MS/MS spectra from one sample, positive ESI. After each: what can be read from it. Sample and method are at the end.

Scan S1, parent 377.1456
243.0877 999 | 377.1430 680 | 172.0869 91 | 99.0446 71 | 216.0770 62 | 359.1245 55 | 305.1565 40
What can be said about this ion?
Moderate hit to Riboflavin, Cc1cc2nc3c(=O)[nH]c(=O)nc-3n(CC(O)C(O)C(O)CO)c2cc1C; C17H20N4O6 as [M+H]+. The formula is firmer than the structure. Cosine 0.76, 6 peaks. RT = 235 s.
Assigned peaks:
  99.0446 C5H7O2+
  172.0869 C10H10N3+
  216.0770 C11H10N3O2+
  377.1430 C17H21N4O6+ (precursor)

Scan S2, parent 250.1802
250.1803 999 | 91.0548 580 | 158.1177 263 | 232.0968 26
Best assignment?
The ion is C15H24NO2+. RT = 239 s.
Assigned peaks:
  91.0548 C7H7+
  158.1177 C8H16NO2+ loss of C7H8
  250.1803 C15H24NO2+ (precursor)

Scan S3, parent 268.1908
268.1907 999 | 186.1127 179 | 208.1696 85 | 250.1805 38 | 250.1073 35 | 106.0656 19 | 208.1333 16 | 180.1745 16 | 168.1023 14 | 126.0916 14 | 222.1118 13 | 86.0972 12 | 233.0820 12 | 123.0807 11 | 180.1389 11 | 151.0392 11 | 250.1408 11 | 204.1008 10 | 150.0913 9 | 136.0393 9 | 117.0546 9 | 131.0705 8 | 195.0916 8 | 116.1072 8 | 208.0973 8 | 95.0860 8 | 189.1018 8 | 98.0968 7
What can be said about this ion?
The ion is C15H26NO3+. RT = 243 s.
Assigned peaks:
  86.0972 C5H12N+
  95.0860 C7H11+
  98.0968 C6H12N+
  106.0656 C7H8N+
  116.1072 C6H14NO+
  117.0546 C5H9O3+
  123.0807 C8H11O+
  126.0916 C7H12NO+
  131.0705 C6H11O3+
  136.0393 C7H6NO2+
  150.0913 C9H12NO+
  168.1023 C9H14NO2+
  180.1389 C11H18NO+ loss of C4H8O2
  180.1745 C12H22N+ loss of C3H4O3
  186.1127 C9H16NO3+ loss of C6H10
  208.1333 C12H18NO2+ loss of C3H8O
  208.1696 C13H22NO+ loss of C2H4O2
  250.1805 C15H24NO2+ loss of H2O
  268.1907 C15H26NO3+ (precursor)
Chance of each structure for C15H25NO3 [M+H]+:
  O=C(O)CC1(CC(=O)NC2CCCCC2)CCCC1, p=0.12
  other, p=0.88

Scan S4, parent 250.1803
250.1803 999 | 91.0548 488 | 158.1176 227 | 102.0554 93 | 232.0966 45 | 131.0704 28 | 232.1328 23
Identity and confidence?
The ion is C15H24NO2+. RT = 245 s.
Assigned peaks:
  91.0548 C7H7+
  102.0554 C4H8NO2+
  158.1176 C8H16NO2+ loss of C7H8
  250.1803 C15H24NO2+ (precursor)

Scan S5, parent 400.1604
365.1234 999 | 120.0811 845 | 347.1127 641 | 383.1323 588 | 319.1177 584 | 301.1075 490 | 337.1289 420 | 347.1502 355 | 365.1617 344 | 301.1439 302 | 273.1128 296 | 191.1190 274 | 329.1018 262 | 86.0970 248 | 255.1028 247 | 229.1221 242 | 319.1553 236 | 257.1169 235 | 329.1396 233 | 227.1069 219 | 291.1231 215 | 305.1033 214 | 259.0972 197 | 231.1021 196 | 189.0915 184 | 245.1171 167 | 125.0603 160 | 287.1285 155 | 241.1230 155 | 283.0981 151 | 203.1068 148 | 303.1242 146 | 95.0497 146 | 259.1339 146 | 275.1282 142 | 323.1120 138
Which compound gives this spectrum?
The ion is C18H26NO9+. RT = 247 s.
Assigned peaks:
  95.0497 C6H7O+
  125.0603 C7H9O2+
  189.0915 C12H13O2+
  203.1068 C13H15O2+
  227.1069 C15H15O2+
  229.1221 C15H17O2+
  231.1021 C14H15O3+
  241.1230 C16H17O2+
  245.1171 C15H17O3+
  255.1028 C16H15O3+
  259.0972 C15H15O4+
  259.1339 C16H19O3+
  273.1128 C16H17O4+
  275.1282 C16H19O4+
  283.0981 C17H15O4+
  287.1285 C17H19O4+
  291.1231 C16H19O5+
  301.1075 C17H17O5+ loss of CH9NO4
  303.1242 C17H19O5+ loss of CH7NO4
  305.1033 C16H17O6+ loss of C2H9NO3
  319.1177 C17H19O6+ loss of CH7NO3
  329.1018 C18H17O6+ loss of H9NO3
  337.1289 C17H21O7+ loss of CH5NO2
  347.1127 C18H19O7+ loss of 2 H2O + NH3
  365.1234 C18H21O8+ loss of H2O + NH3

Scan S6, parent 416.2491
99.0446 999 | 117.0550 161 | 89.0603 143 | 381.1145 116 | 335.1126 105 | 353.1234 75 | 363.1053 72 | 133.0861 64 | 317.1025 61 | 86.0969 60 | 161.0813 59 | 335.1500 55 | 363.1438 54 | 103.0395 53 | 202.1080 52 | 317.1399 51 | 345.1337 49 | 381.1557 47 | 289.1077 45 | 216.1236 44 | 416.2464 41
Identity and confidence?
C17H38NO10+; most likely C17H34O10 as [M+NH4]+. No structure assigned. RT = 254 s.
Assigned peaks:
  89.0603 C4H9O2+
  99.0446 C5H7O2+
  103.0395 C4H7O3+
  117.0550 C5H9O3+
  133.0861 C6H13O3+
  161.0813 C7H13O4+
  202.1080 C9H16NO4+
  216.1236 C10H18NO4+
  416.2464 C17H38NO10+ (precursor)

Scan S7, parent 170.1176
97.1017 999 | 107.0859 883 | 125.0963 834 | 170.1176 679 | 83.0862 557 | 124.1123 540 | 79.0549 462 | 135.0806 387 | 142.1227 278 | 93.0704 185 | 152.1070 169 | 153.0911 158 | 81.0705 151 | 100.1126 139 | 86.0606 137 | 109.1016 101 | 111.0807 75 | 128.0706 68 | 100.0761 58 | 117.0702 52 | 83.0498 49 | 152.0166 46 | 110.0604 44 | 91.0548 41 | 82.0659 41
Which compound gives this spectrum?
The ion is C9H16NO2+. RT = 254 s.
Assigned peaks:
  79.0549 C6H7+ loss of C3H9NO2
  81.0705 C6H9+ loss of C3H7NO2
  82.0659 C5H8N+ loss of C4H8O2
  83.0498 C5H7O+ loss of C4H9NO
  83.0862 C6H11+ loss of C3H5NO2
  86.0606 C4H8NO+ loss of C5H8O
  91.0548 C7H7+ loss of C2H9NO2
  93.0704 C7H9+ loss of C2H7NO2
  97.1017 C7H13+ loss of C2H3NO2
  100.0761 C5H10NO+ loss of C4H6O
  100.1126 C6H14N+ loss of C3H2O2
  107.0859 C8H11+ loss of CH5NO2
  109.1016 C8H13+ loss of CH3NO2
  110.0604 C6H8NO+ loss of C3H8O
  111.0807 C7H11O+ loss of C2H5NO
  117.0702 C9H9+ loss of 2 H2O + NH3
  124.1123 C8H14N+ loss of CH2O2
  125.0963 C8H13O+ loss of CH3NO
  128.0706 C6H10NO2+ loss of C3H6
  135.0806 C9H11O+ loss of H2O + NH3
  142.1227 C8H16NO+ loss of CO
  152.1070 C9H14NO+ loss of H2O
  153.0911 C9H13O2+ loss of NH3
  170.1176 C9H16NO2+ (precursor)

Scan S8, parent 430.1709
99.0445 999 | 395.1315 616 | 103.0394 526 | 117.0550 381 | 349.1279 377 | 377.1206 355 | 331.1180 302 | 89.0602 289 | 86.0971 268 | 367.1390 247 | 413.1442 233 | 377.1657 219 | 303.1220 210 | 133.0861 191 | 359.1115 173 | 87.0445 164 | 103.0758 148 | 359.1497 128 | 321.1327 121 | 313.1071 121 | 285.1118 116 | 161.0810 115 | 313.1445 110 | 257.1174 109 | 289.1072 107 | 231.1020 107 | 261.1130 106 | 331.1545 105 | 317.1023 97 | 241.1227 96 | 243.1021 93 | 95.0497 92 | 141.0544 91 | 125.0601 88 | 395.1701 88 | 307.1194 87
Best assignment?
The ion is C19H28NO10+. RT = 259 s.
Assigned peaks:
  87.0445 C4H7O2+
  89.0602 C4H9O2+
  95.0497 C6H7O+
  99.0445 C5H7O2+
  103.0394 C4H7O3+
  103.0758 C5H11O2+
  117.0550 C5H9O3+
  125.0601 C7H9O2+
  133.0861 C6H13O3+
  141.0544 C7H9O3+
  161.0810 C7H13O4+
  231.1020 C14H15O3+
  241.1227 C16H17O2+
  257.1174 C16H17O3+
  261.1130 C15H17O4+
  289.1072 C16H17O5+
  307.1194 C16H19O6+
  313.1071 C18H17O5+
  317.1023 C17H17O6+
  331.1180 C18H19O6+ loss of CH9NO4
  367.1390 C18H23O8+ loss of CH5NO2
  413.1442 C19H25O10+ loss of NH3

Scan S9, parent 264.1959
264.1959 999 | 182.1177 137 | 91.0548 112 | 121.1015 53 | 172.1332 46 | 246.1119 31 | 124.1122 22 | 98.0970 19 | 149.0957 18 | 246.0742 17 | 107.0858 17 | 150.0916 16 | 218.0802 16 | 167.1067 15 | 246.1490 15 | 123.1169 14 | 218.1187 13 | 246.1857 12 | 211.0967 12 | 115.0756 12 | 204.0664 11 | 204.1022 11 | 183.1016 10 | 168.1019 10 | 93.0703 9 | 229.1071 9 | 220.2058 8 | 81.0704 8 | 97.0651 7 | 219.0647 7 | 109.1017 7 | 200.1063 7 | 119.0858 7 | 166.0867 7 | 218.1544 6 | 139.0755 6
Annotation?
The ion is C16H26NO2+. RT = 265 s.
Assigned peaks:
  81.0704 C6H9+
  91.0548 C7H7+
  93.0703 C7H9+
  97.0651 C6H9O+
  98.0970 C6H12N+
  107.0858 C8H11+
  109.1017 C8H13+
  115.0756 C6H11O2+
  119.0858 C9H11+
  121.1015 C9H13+
  123.1169 C9H15+
  124.1122 C8H14N+
  139.0755 C8H11O2+
  149.0957 C10H13O+
  150.0916 C9H12NO+
  166.0867 C9H12NO2+ loss of C7H14
  167.1067 C10H15O2+ loss of C6H11N
  168.1019 C9H14NO2+ loss of C7H12
  172.1332 C9H18NO2+ loss of C7H8
  182.1177 C10H16NO2+ loss of C6H10
  218.1544 C14H20NO+ loss of C2H6O
  220.2058 C15H26N+ loss of CO2
  246.1857 C16H24NO+ loss of H2O
  264.1959 C16H26NO2+ (precursor)

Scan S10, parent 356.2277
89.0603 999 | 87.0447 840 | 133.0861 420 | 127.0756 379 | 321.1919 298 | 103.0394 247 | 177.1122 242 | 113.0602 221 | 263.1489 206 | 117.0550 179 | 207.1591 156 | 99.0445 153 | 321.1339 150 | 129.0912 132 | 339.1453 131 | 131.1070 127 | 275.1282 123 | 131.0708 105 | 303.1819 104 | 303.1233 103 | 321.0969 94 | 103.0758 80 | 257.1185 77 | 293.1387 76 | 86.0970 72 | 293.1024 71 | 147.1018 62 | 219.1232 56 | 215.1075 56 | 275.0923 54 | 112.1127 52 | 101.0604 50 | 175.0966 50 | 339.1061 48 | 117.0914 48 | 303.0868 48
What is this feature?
C15H34NO8+; most likely C15H30O8 as [M+NH4]+. No structure assigned. RT = 266 s.
Assigned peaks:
  87.0447 C4H7O2+
  89.0603 C4H9O2+
  99.0445 C5H7O2+
  101.0604 C5H9O2+
  103.0394 C4H7O3+
  103.0758 C5H11O2+
  113.0602 C6H9O2+
  117.0550 C5H9O3+
  117.0914 C6H13O2+
  127.0756 C7H11O2+
  129.0912 C7H13O2+
  131.0708 C6H11O3+
  131.1070 C7H15O2+
  133.0861 C6H13O3+
  147.1018 C7H15O3+
  175.0966 C8H15O4+
  177.1122 C8H17O4+
  207.1591 C10H23O4+
  263.1489 C12H23O6+ loss of C3H11NO2
  303.1819 C15H27O6+ loss of 2 H2O + NH3
  321.1919 C15H29O7+ loss of H2O + NH3

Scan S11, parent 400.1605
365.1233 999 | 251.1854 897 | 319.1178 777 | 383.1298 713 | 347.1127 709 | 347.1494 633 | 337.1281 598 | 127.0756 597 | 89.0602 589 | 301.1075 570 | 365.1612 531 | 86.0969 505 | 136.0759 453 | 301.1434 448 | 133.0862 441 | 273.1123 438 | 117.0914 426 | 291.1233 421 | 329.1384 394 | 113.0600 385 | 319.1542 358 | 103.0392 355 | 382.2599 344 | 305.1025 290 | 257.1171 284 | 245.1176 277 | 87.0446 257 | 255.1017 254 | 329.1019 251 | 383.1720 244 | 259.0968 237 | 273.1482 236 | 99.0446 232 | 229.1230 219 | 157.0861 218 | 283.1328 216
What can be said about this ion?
The ion is C18H26NO9+. RT = 271 s.
Assigned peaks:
  87.0446 C4H7O2+
  89.0602 C4H9O2+
  99.0446 C5H7O2+
  103.0392 C4H7O3+
  113.0600 C6H9O2+
  117.0914 C6H13O2+
  127.0756 C7H11O2+
  133.0862 C6H13O3+
  157.0861 C8H13O3+
  229.1230 C15H17O2+
  245.1176 C15H17O3+
  255.1017 C16H15O3+
  257.1171 C16H17O3+
  259.0968 C15H15O4+
  273.1123 C16H17O4+
  291.1233 C16H19O5+
  301.1075 C17H17O5+ loss of CH9NO4
  305.1025 C16H17O6+ loss of C2H9NO3
  319.1178 C17H19O6+ loss of CH7NO3
  329.1019 C18H17O6+ loss of H9NO3
  337.1281 C17H21O7+ loss of CH5NO2
  347.1127 C18H19O7+ loss of 2 H2O + NH3
  365.1233 C18H21O8+ loss of H2O + NH3

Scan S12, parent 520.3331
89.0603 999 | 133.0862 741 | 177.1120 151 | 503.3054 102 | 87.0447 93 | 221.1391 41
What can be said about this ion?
Neutral formula C22H46O12 ([M+NH4]+); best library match undecaethylene glycol, SMILES OCCOCCOCCOCCOCCOCCOCCOCCOCCOCCOCCO. RT = 274 s.
Assigned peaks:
  87.0447 C4H7O2+
  89.0603 C4H9O2+
  133.0862 C6H13O3+
  177.1120 C8H17O4+
  221.1391 C10H21O5+

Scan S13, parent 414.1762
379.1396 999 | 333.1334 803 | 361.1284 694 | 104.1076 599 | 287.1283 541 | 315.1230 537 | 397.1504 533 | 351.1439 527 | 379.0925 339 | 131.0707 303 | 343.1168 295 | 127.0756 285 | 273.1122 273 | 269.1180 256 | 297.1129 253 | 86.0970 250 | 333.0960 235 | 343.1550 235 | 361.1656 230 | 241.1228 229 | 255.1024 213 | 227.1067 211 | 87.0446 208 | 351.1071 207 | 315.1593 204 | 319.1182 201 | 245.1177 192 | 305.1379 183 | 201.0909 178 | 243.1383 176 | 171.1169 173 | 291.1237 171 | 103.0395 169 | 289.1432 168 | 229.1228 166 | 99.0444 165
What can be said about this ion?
The ion is C19H28NO9+. RT = 275 s.
Assigned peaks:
  87.0446 C4H7O2+
  99.0444 C5H7O2+
  103.0395 C4H7O3+
  127.0756 C7H11O2+
  131.0707 C6H11O3+
  171.1169 C13H15+
  201.0909 C13H13O2+
  227.1067 C15H15O2+
  229.1228 C15H17O2+
  241.1228 C16H17O2+
  243.1383 C16H19O2+
  245.1177 C15H17O3+
  255.1024 C16H15O3+
  269.1180 C17H17O3+
  273.1122 C16H17O4+
  287.1283 C17H19O4+
  291.1237 C16H19O5+
  297.1129 C18H17O4+
  315.1230 C18H19O5+ loss of CH9NO4
  319.1182 C17H19O6+ loss of C2H9NO3
  333.1334 C18H21O6+ loss of CH7NO3
  351.1439 C18H23O7+ loss of CH5NO2
  361.1284 C19H21O7+ loss of 2 H2O + NH3
  379.1396 C19H23O8+ loss of H2O + NH3
  397.1504 C19H25O9+ loss of NH3

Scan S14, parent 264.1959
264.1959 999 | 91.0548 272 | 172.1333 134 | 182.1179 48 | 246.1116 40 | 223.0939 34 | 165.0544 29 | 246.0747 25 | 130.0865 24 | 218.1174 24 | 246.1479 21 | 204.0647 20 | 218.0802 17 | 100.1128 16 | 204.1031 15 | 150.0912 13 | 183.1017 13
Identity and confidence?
The ion is C16H26NO2+. RT = 277 s.
Assigned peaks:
  91.0548 C7H7+
  100.1128 C6H14N+
  130.0865 C6H12NO2+
  150.0912 C9H12NO+
  172.1333 C9H18NO2+ loss of C7H8
  182.1179 C10H16NO2+ loss of C6H10
  264.1959 C16H26NO2+ (precursor)

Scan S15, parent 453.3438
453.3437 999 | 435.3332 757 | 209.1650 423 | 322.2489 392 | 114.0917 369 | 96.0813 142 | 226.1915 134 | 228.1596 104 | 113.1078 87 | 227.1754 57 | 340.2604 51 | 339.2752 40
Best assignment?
The ion is C24H45N4O4+. RT = 277 s.
Assigned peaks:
  96.0813 C6H10N+
  113.1078 C6H13N2+
  114.0917 C6H12NO+
  209.1650 C12H21N2O+
  226.1915 C12H24N3O+
  227.1754 C12H23N2O2+
  228.1596 C12H22NO3+
  322.2489 C18H32N3O2+
  340.2604 C18H34N3O3+
  435.3332 C24H43N4O3+ loss of H2O
  453.3437 C24H45N4O4+ (precursor)

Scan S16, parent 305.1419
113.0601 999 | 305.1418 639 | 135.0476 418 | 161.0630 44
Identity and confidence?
Tentative composition C14H25O5S+. RT = 282 s.
Assigned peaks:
  113.0601 C6H9O2+
  135.0476 C5H11O2S+
  161.0630 C7H13O2S+
  305.1418 C14H25O5S+ (precursor)

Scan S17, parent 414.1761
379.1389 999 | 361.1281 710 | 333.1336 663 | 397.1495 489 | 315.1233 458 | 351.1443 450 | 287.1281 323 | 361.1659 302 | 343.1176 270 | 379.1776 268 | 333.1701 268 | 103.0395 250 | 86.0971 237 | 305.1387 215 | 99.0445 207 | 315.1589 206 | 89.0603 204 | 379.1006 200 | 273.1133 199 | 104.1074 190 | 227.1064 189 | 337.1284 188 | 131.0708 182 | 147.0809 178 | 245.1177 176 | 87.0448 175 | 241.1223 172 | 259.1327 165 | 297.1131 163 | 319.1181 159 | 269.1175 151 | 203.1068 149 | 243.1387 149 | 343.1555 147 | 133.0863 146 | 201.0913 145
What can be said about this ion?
The ion is C19H28NO9+. RT = 283 s.
Assigned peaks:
  87.0448 C4H7O2+
  89.0603 C4H9O2+
  99.0445 C5H7O2+
  103.0395 C4H7O3+
  131.0708 C6H11O3+
  133.0863 C6H13O3+
  147.0809 C10H11O+
  201.0913 C13H13O2+
  203.1068 C13H15O2+
  227.1064 C15H15O2+
  241.1223 C16H17O2+
  243.1387 C16H19O2+
  245.1177 C15H17O3+
  259.1327 C16H19O3+
  269.1175 C17H17O3+
  273.1133 C16H17O4+
  287.1281 C17H19O4+
  297.1131 C18H17O4+
  305.1387 C17H21O5+
  315.1233 C18H19O5+ loss of CH9NO4
  319.1181 C17H19O6+ loss of C2H9NO3
  333.1336 C18H21O6+ loss of CH7NO3
  337.1284 C17H21O7+ loss of C2H7NO2
  343.1176 C19H19O6+ loss of H9NO3
  351.1443 C18H23O7+ loss of CH5NO2
  361.1281 C19H21O7+ loss of 2 H2O + NH3
  379.1389 C19H23O8+ loss of H2O + NH3
  397.1495 C19H25O9+ loss of NH3

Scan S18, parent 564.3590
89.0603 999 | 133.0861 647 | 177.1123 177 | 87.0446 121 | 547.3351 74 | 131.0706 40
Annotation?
[M+NH4]+, C24H50O13, OCCOCCOCCOCCOCCOCCOCCOCCOCCOCCOCCOCCO, dodecaethylene glycol [level 2] Isomers are not excluded. RT = 283 s.
Assigned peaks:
  87.0446 C4H7O2+
  89.0603 C4H9O2+
  131.0706 C6H11O3+
  133.0861 C6H13O3+
  177.1123 C8H17O4+
  547.3351 C24H51O13+ loss of NH3

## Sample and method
Source given for the study: environmental samples
Mass spectrometer: Q Exactive
Preparation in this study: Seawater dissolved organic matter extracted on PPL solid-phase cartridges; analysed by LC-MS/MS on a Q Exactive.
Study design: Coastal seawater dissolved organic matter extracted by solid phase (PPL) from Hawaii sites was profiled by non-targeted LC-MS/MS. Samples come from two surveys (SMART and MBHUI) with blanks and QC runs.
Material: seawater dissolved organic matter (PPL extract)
Setting: coastal survey (SMART)
Extract: PPL solid phase extraction
Dataset: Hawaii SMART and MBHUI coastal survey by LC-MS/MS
